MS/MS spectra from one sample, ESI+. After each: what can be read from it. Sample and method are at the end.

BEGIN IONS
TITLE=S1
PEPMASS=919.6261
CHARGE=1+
471.307 100
469.293 35
472.309 31
470.294 12
396.298 11
395.295 10 C27H39O2+
413.306 8 C27H41O3+
473.306 8
271.200 7 C17H28NaO+
414.306 7
487.307 4
272.205 4
253.189 3
397.302 3
431.315 3
415.312 3
489.319 3
466.349 3
END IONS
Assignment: Ion formula C54H88NaO10+; adduct and structure open. Likely class: Steroids and steroid derivatives. Confidence 0.94. Retention 330 s.

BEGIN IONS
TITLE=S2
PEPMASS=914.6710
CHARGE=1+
466.351 100
395.292 51 C27H39O2+
413.303 34 C27H41O3+
467.354 29
396.296 15
414.307 10
471.306 9
468.358 5
271.203 5 C19H27O+
431.314 4 C27H43O4+
253.193 3
411.291 2
469.294 2
411.321 2
397.298 2
415.310 2
393.314 2
393.283 1
END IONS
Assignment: Likely formula C27H44O5 ([2M+NH4]+, ion C54H92NO10+). Likely class: Steroids and steroid derivatives. Another ion of the same compound would help confirm this. Confidence 0.91. Retention 332 s.

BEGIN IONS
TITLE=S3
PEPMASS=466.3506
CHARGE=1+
395.291 100 C27H39O2+ (H9NO3 lost)
253.193 67 C19H25+
271.204 47
396.297 30
413.304 27 C27H41O3+ (2 H2O + NH3 lost)
211.145 21
255.209 15 C19H27+
159.113 12
254.195 11
272.206 10
213.162 10 C16H21+
414.309 9
225.161 9
287.200 8
145.098 8
199.144 8
201.162 8 C15H21+
171.112 8
END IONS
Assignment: Likely formula C27H44O5 ([M+NH4]+, ion C27H48NO5+). Confidence 0.96. Retention 340 s.
Chance of each structure for C27H44O5 [M+NH4]+: CC(C=CCC(C)C1CCC2C3C(O)CC4CC(O)CCC4(C)C3CC(O)C12C)C(=O)O: 30%; C=CCC1C(O)C2C(CC(O)C3(C)C(C(C)CCC(=O)O)CCC23)C2(C)CCC(O)CC12: 4%; other: 66%

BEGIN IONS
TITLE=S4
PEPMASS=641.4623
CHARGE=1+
458.396 100
582.389 45 C30H58NNaO6P+ (C3H9N lost)
146.979 29
459.397 22
583.394 17
641.465 12 C33H67N2NaO6P+ (precursor)
184.068 9
418.387 7
584.392 5
460.406 5
469.360 4
164.987 4
252.225 3
436.416 3
185.078 2
418.354 2
253.228 2
419.345 2
END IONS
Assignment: Likely formula C33H67N2O6P ([M+Na]+, ion C33H67N2NaO6P+). Likely class: Sphingolipids. Confidence 0.91. Retention 411 s.

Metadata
Source given for the study: animalia
MS platform: maXis
Preparation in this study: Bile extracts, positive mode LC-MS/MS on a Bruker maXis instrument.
Method: positive mode LC-MS/MS, maXis
Material: bile
Data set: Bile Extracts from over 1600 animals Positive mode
Tags: Bile Acids, Animals, Bile Salts
